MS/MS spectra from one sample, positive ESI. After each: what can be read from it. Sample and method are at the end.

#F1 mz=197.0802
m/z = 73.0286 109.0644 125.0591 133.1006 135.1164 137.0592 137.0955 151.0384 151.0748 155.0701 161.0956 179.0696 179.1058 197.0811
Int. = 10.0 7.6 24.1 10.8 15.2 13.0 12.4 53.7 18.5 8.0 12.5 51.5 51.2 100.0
Ion C10H13O4+, likely [M+H]+ of C10H12O4; structure open. (p = 0.90). Elutes at 3.1 min.
Peak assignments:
197.0811 = precursor
179.0696 = C10H11O3+ (loss of H2O)
155.0701 = C8H11O3+ (loss of C2H2O)
151.0748 = C9H11O2+ (loss of CH2O2)
151.0384 = C8H7O3+ (loss of C2H6O)
137.0592 = C8H9O2+ (loss of C2H4O2)
125.0591 = C7H9O2+ (loss of C3H4O2)
109.0644 = C7H9O+ (loss of C3H4O3)
73.0286 = C3H5O2+

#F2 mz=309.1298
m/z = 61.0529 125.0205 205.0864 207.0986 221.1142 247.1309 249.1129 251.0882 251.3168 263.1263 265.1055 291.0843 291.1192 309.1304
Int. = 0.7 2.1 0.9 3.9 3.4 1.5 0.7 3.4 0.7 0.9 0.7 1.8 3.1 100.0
The ion is C14H22NaO6+. (p = 0.91). Elutes at 3.2 min.
Peak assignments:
309.1304 = precursor
291.1192 = C14H20NaO5+ (loss of H2O)
251.0882 = C11H16NaO5+ (loss of C3H6O)
221.1142 = C11H18NaO3+ (loss of C3H4O3)
207.0986 = C10H16NaO3+
125.0205 = C4H6NaO3+

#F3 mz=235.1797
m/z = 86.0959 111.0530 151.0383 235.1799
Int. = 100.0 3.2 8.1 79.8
Ion C14H23N2O+, likely [M+H]+ of C14H22N2O; structure open. (p = 0.99). Elutes at 3.2 min.
Peak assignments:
235.1799 = precursor
86.0959 = C5H12N+

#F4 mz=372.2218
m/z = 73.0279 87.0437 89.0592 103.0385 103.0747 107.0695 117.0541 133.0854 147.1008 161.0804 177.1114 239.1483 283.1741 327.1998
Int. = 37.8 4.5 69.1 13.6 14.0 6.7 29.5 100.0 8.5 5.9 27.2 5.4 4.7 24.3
Ion C15H34NO9+, likely [M+NH4]+ of C15H30O9; structure open. Class: Carboxylic acids and derivatives. (p = 0.95). Elutes at 3.6 min.
Ranked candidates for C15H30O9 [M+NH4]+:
O=COCCOCCOCCOCCOCCOCCOCCO (in silico): 22%
O=C(O)CCOCCOCCOCCOCCOCCOCCO: 5%
something else: 73%
Peak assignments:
327.1998 = C14H31O8+ (loss of CH3NO)
283.1741 = C12H27O7+ (loss of C3H7NO2)
239.1483 = C10H23O6+
177.1114 = C8H17O4+
161.0804 = C7H13O4+
147.1008 = C7H15O3+
133.0854 = C6H13O3+
117.0541 = C5H9O3+
107.0695 = C4H11O3+
103.0747 = C5H11O2+
103.0385 = C4H7O3+
89.0592 = C4H9O2+
87.0437 = C4H7O2+
73.0279 = C3H5O2+

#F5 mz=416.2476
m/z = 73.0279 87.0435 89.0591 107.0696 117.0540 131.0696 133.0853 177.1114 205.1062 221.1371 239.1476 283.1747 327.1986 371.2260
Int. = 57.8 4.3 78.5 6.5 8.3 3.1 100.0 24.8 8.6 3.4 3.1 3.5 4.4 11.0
Ion C17H38NO10+, likely [M+NH4]+ of C17H34O10; structure open. (p = 0.94). Elutes at 3.8 min.
Ranked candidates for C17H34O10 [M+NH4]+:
COC(=O)COCCOCCOCCOCCOCCOCCOCCO: 21%
O=COCCOCCOCCOCCOCCOCCOCCOCCO (in silico): 10%
O=C(O)CCOCCOCCOCCOCCOCCOCCOCCO: 5%
something else: 64%
Peak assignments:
371.2260 = C16H35O9+ (loss of CH3NO)
205.1062 = C9H17O5+
177.1114 = C8H17O4+
133.0853 = C6H13O3+
117.0540 = C5H9O3+
107.0696 = C4H11O3+
89.0591 = C4H9O2+
87.0435 = C4H7O2+
73.0279 = C3H5O2+

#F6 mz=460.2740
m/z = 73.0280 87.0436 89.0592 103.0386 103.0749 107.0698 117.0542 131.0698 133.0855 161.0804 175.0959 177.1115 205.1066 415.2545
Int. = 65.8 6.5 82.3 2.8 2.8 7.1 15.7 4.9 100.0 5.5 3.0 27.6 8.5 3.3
Ion C19H42NO11+, likely [M+NH4]+ of C19H38O11; structure open. Class: Carboxylic acids and derivatives. (p = 0.95). Elutes at 4.1 min.
Ranked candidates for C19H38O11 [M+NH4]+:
O=COCCOCCOCCOCCOCCOCCOCCOCCOCCO (in silico): 21%
something else: 79%
Peak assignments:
205.1066 = C9H17O5+
177.1115 = C8H17O4+
161.0804 = C7H13O4+
133.0855 = C6H13O3+
131.0698 = C6H11O3+
117.0542 = C5H9O3+
107.0698 = C4H11O3+
89.0592 = C4H9O2+
87.0436 = C4H7O2+
73.0280 = C3H5O2+

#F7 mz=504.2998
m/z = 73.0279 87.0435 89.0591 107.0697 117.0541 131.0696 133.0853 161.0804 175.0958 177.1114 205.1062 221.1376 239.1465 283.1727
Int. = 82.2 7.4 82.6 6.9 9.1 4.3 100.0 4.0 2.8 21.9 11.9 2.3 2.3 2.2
Ion C21H46NO12+, likely [M+NH4]+ of C21H42O12; structure open. (p = 0.93). Elutes at 4.2 min.
Peak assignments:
205.1062 = C9H17O5+
177.1114 = C8H17O4+
133.0853 = C6H13O3+
131.0696 = C6H11O3+
117.0541 = C5H9O3+
107.0697 = C4H11O3+
89.0591 = C4H9O2+
87.0435 = C4H7O2+
73.0279 = C3H5O2+

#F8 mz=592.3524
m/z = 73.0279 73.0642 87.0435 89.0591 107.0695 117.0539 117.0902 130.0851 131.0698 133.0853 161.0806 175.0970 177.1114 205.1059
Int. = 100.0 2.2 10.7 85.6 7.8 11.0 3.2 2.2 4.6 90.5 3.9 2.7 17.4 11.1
Ion C25H54NO14+, likely [M+NH4]+ of C25H50O14; structure open. (p = 0.98). Elutes at 4.6 min.
Ranked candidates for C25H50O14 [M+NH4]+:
O=COCCOCCOCCOCCOCCOCCOCCOCCOCCOCCOCCOCCO (in silico): 19%
COC(=O)COCCOCCOCCOCCOCCOCCOCCOCCOCCOCCOCCO: 5%
O=C(O)CCOCCOCCOCCOCCOCCOCCOCCOCCOCCOCCOCCO: 4%
something else: 72%
Peak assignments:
205.1059 = C9H17O5+
177.1114 = C8H17O4+
133.0853 = C6H13O3+
131.0698 = C6H11O3+
117.0539 = C5H9O3+
107.0695 = C4H11O3+
89.0591 = C4H9O2+
87.0435 = C4H7O2+
73.0279 = C3H5O2+

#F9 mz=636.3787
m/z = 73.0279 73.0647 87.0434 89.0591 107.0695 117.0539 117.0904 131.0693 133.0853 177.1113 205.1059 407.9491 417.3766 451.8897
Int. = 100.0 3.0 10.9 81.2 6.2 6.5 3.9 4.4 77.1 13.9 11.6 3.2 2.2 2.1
Ion C27H58NO15+, likely [M+NH4]+ of C27H54O15; structure open. Class: Carboxylic acids and derivatives. (p = 0.98). Elutes at 4.7 min.
Ranked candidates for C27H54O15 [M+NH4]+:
O=C(O)CCOCCOCCOCCOCCOCCOCCOCCOCCOCCOCCOCCOCCO: 16%
O=COCCOCCOCCOCCOCCOCCOCCOCCOCCOCCOCCOCCOCCO (in silico): 11%
COC(=O)COCCOCCOCCOCCOCCOCCOCCOCCOCCOCCOCCOCCO: 7%
something else: 66%
Peak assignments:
205.1059 = C9H17O5+
177.1113 = C8H17O4+
133.0853 = C6H13O3+
131.0693 = C6H11O3+
117.0539 = C5H9O3+
107.0695 = C4H11O3+
89.0591 = C4H9O2+
87.0434 = C4H7O2+
73.0279 = C3H5O2+

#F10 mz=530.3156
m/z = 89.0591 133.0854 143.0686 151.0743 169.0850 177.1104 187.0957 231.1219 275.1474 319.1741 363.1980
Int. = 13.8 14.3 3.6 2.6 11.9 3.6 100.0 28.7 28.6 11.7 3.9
Ion C23H48NO12+, likely [M+NH4]+ of C23H44O12; structure open. (p = 0.96). Elutes at 5.0 min.
Ranked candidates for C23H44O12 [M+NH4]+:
O=C(O)CCCCCC(=O)OCCOCCOCCOCCOCCOCCOCCOCCO (in silico): 16%
something else: 84%
Peak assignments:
275.1474 = C13H23O6+
231.1219 = C11H19O5+
187.0957 = C9H15O4+
169.0850 = C9H13O3+
133.0854 = C6H13O3+
89.0591 = C4H9O2+

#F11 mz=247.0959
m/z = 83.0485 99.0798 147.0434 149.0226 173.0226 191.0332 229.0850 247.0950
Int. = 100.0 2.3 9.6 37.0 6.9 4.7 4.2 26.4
Ion C14H15O4+, likely [M+H]+ of C14H14O4; structure open. (p = 0.98). Elutes at 5.2 min.
Peak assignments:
247.0950 = precursor
229.0850 = C14H13O3+ (loss of H2O)
191.0332 = C10H7O4+ (loss of C4H8)
149.0226 = C8H5O3+ (loss of C6H10O)
147.0434 = C9H7O2+
83.0485 = C5H7O+

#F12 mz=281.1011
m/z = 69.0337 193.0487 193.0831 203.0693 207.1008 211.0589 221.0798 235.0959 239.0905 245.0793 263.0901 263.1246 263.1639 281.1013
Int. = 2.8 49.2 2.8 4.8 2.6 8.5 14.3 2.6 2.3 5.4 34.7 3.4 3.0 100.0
Ion C14H17O6+, likely [M+H]+ of C14H16O6; structure open. (p = 0.79). Elutes at 5.4 min.
Peak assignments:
281.1013 = precursor
263.0901 = C14H15O5+ (loss of H2O)
245.0793 = C14H13O4+ (loss of 2 H2O)
239.0905 = C12H15O5+ (loss of C2H2O)
235.0959 = C13H15O4+ (loss of CH2O2)
221.0798 = C12H13O4+ (loss of C2H4O2)
211.0589 = C10H11O5+ (loss of C4H6O)
207.1008 = C12H15O3+ (loss of C2H2O3)
203.0693 = C12H11O3+ (loss of C2H6O3)
193.0487 = C10H9O4+ (loss of C4H8O2)
69.0337 = C4H5O+

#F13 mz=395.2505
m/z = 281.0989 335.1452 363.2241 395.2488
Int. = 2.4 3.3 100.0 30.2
The ion is C19H36N2NaO5+. Class: Carboxylic acids and derivatives. (p = 0.94). Elutes at 5.5 min.
Peak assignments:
395.2488 = precursor
363.2241 = C18H32N2NaO4+ (loss of CH4O)

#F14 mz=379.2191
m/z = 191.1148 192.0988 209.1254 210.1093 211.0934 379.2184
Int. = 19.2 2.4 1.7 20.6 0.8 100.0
Ion C18H32N2NaO5+, likely [M+Na]+ of C18H32N2O5; structure open. (p = 0.91). Elutes at 5.6 min.
Peak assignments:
379.2184 = precursor
210.1093 = C9H17NNaO3+
209.1254 = C9H18N2NaO2+
192.0988 = C9H15NNaO2+
191.1148 = C9H16N2NaO+

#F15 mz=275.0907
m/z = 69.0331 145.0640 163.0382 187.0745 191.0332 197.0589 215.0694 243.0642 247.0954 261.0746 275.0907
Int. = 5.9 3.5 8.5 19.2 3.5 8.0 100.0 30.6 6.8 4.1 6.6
The ion is C15H15O5+. (p = 1.00). Elutes at 6.5 min.
Peak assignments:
275.0907 = precursor
261.0746 = C14H13O5+ (loss of CH2)
247.0954 = C14H15O4+ (loss of CO)
243.0642 = C14H11O4+ (loss of CH4O)
215.0694 = C13H11O3+ (loss of C2H4O2)
197.0589 = C13H9O2+ (loss of C2H6O3)
187.0745 = C12H11O2+ (loss of C3H4O3)
163.0382 = C9H7O3+
69.0331 = C4H5O+

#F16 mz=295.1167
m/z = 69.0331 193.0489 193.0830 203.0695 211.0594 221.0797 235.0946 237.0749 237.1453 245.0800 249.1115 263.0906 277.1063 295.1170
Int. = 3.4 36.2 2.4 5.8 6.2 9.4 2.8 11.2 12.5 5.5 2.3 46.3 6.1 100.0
Ion C15H19O6+, likely [M+H]+ of C15H18O6; structure open. (p = 0.86). Elutes at 6.8 min.
Ranked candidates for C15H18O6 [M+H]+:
Erinaceolactone G, COC(=O)CC(C)Cc1c(OC)cc2c(c1O)COC2=O: 18%
COc1cc(O)c2c(c1)C1OC(C)(OC)CC1(O)CC2=O: 3%
something else: 79%
Peak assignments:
295.1170 = precursor
277.1063 = C15H17O5+ (loss of H2O)
263.0906 = C14H15O5+ (loss of CH4O)
249.1115 = C14H17O4+ (loss of CH2O2)
245.0800 = C14H13O4+ (loss of CH6O2)
237.0749 = C12H13O5+ (loss of C3H6O)
235.0946 = C13H15O4+ (loss of C2H4O2)
221.0797 = C12H13O4+ (loss of C3H6O2)
211.0594 = C10H11O5+ (loss of C5H8O)
203.0695 = C12H11O3+ (loss of C3H8O3)
193.0489 = C10H9O4+
69.0331 = C4H5O+

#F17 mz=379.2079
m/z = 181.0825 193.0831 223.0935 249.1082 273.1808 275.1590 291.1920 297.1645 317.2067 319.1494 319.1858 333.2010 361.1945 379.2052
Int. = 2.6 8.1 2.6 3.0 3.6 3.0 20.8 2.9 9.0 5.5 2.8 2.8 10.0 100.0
Ion C19H32NaO6+, likely [M+Na]+ of C19H32O6; structure open. (p = 0.91). Elutes at 7.0 min.
Ranked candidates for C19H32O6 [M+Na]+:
CC1CCCC2(C)OC2CCOC(=O)CC(O)C(C)C(=O)C(C)C1O: 14%
CC1CCCC2OC2CCOC(=O)CC(O)C(C)(C)C(=O)C(C)C1O: 9%
Octalactin A, CC(C)C(O)CC1OC1(C)C(=O)C(C)C1CCC(C)C(O)CC(=O)O1: 8%
CCC1OC(=O)CC(O)C(C)C(O)C(C)CC(C)C(=O)C=CC1(C)O (in silico): 3%
something else: 66%
Peak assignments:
379.2052 = precursor
333.2010 = C18H30NaO4+ (loss of CH2O2)
319.1858 = C17H28NaO4+ (loss of C2H4O2)
319.1494 = C16H24NaO5+ (loss of C3H8O)
317.2067 = C18H30NaO3+ (loss of CH2O3)
291.1920 = C16H28NaO3+ (loss of C3H4O3)
273.1808 = C16H26NaO2+
249.1082 = C12H18NaO4+
223.0935 = C10H16NaO4+
193.0831 = C9H14NaO3+
181.0825 = C8H14NaO3+

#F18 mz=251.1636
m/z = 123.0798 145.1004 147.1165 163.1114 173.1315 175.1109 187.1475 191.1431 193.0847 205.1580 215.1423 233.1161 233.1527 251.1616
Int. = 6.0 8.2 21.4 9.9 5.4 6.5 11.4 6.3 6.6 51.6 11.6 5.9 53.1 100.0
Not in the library, but it fragments like Terrecyclic Acid (C=C1C(=O)CC2C3CCC(C(=O)O)C12CC3(C)C) offset by +2.0157 = +H2. So [M+H]+ of C15H22O3. Treat the relationship as a lead only. Elutes at 7.0 min.
Peak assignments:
251.1616 = precursor
233.1527 = C15H21O2+ (loss of H2O)
215.1423 = C15H19O+ (loss of 2 H2O)
205.1580 = C14H21O+ (loss of CH2O2)
193.0847 = C11H13O3+ (loss of C4H10)
191.1431 = C13H19O+ (loss of C2H4O2)
187.1475 = C14H19+ (loss of CH2O2 + H2O)
175.1109 = C12H15O+ (loss of C3H8O2)
173.1315 = C13H17+ (loss of C2H6O3)
163.1114 = C11H15O+ (loss of C4H8O2)
147.1165 = C11H15+
145.1004 = C11H13+
123.0798 = C8H11O+

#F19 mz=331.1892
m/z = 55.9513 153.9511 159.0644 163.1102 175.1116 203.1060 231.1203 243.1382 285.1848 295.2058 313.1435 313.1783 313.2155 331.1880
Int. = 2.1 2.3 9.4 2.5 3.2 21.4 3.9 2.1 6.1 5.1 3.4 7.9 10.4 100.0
The ion is C20H27O4+. (p = 0.99). Elutes at 7.1 min.
Peak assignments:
331.1880 = precursor
313.1783 = C20H25O3+ (loss of H2O)
203.1060 = C13H15O2+
175.1116 = C12H15O+
163.1102 = C11H15O+
159.0644 = C7H11O4+

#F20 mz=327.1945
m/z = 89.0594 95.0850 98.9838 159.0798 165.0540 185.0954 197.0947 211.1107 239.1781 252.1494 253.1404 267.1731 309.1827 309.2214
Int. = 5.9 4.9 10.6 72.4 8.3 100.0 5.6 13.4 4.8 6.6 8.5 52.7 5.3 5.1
The ion is C21H27O3+. (p = 1.00). Elutes at 8.4 min.
Peak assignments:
309.1827 = C21H25O2+ (loss of H2O)
267.1731 = C19H23O+ (loss of C2H4O2)
239.1781 = C18H23+ (loss of C3H4O3)
211.1107 = C15H15O+
197.0947 = C14H13O+
185.0954 = C13H13O+
165.0540 = C9H9O3+
159.0798 = C11H11O+
95.0850 = C7H11+

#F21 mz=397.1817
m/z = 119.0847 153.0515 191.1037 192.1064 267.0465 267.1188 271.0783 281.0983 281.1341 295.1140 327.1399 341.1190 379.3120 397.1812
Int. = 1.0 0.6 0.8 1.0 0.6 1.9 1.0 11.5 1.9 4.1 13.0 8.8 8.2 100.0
Ion C18H30NaO8+, likely [M+Na]+ of C18H30O8; structure open. Class: Carboxylic acids and derivatives. (p = 0.99). Elutes at 8.6 min.
Peak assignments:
397.1812 = precursor
341.1190 = C14H22NaO8+ (loss of C4H8)
327.1399 = C14H24NaO7+ (loss of C4H6O)
295.1140 = C13H20NaO6+
281.1341 = C13H22NaO5+
281.0983 = C12H18NaO6+
271.0783 = C10H16NaO7+
267.1188 = C12H20NaO5+
267.0465 = C10H12NaO7+
191.1037 = C10H16NaO2+
153.0515 = C6H10NaO3+
119.0847 = C9H11+

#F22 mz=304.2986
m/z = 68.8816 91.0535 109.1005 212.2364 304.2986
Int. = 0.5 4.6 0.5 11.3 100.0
The ion is C21H38N+. Class: Benzene and substituted derivatives. (p = 1.00). Elutes at 8.8 min.
Peak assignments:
304.2986 = precursor
212.2364 = C14H30N+ (loss of C7H8)
109.1005 = C8H13+
91.0535 = C7H7+

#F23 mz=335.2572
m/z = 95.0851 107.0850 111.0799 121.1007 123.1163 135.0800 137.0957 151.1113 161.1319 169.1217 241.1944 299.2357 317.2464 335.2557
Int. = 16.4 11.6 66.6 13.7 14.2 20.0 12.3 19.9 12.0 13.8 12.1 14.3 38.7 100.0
Ion C21H35O3+, likely [M+H]+ of C21H34O3; structure open. (p = 0.91). Elutes at 9.1 min.
Peak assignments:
335.2557 = precursor
317.2464 = C21H33O2+ (loss of H2O)
299.2357 = C21H31O+ (loss of 2 H2O)
241.1944 = C18H25+ (loss of C3H10O3)
169.1217 = C10H17O2+
161.1319 = C12H17+
151.1113 = C10H15O+
137.0957 = C9H13O+
135.0800 = C9H11O+
123.1163 = C9H15+
121.1007 = C9H13+
111.0799 = C7H11O+
107.0850 = C8H11+
95.0851 = C7H11+

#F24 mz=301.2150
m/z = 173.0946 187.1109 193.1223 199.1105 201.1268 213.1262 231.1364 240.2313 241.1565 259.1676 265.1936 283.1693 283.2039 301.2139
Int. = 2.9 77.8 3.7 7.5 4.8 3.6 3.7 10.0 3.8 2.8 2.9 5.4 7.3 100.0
The ion is C20H29O2+. (p = 1.00). Elutes at 9.3 min.
Peak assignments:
301.2139 = precursor
283.2039 = C20H27O+ (loss of H2O)
231.1364 = C15H19O2+ (loss of C5H10)
213.1262 = C15H17O+ (loss of C5H12O)
201.1268 = C14H17O+
199.1105 = C14H15O+
193.1223 = C12H17O2+
187.1109 = C13H15O+

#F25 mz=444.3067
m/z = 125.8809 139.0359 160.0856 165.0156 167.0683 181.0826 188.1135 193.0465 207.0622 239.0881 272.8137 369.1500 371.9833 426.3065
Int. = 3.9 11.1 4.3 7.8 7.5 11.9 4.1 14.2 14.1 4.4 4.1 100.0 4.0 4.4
No confident match or formula. Elutes at 9.6 min.

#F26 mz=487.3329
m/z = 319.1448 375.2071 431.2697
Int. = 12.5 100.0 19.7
Ion C30H48O3P+, likely [M+H]+ of C30H47O3P; structure open. (p = 0.97). Elutes at 11.4 min.
Ranked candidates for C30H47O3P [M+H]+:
CCP(=O)(Oc1ccc(C(C)(C)C)cc1C(C)(C)C)Oc1ccc(C(C)(C)C)cc1C(C)(C)C (in silico): 8%
bis(2,4-ditert-butyl-6-methylphenyl) hydrogen phosphite, Cc1cc(C(C)(C)C)cc(C(C)(C)C)c1OP(O)Oc1c(C)cc(C(C)(C)C)cc1C(C)(C)C: 6%
bis(2,4-ditert-butylphenyl) ethyl phosphite, CCOP(Oc1ccc(C(C)(C)C)cc1C(C)(C)C)Oc1ccc(C(C)(C)C)cc1C(C)(C)C: 4%
bis(2,6-ditert-butyl-4-methylphenyl) hydrogen phosphite, Cc1cc(C(C)(C)C)c(OP(O)Oc2c(C(C)(C)C)cc(C)cc2C(C)(C)C)c(C(C)(C)C)c1: 4%
something else: 78%
Peak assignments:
431.2697 = C26H40O3P+ (loss of C4H8)
375.2071 = C22H32O3P+
319.1448 = C18H24O3P+

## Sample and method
Source given for the study: environmental samples
Acquired on: LTQ Orbitrap Elite
Material: sea spray aerosol on filter
Data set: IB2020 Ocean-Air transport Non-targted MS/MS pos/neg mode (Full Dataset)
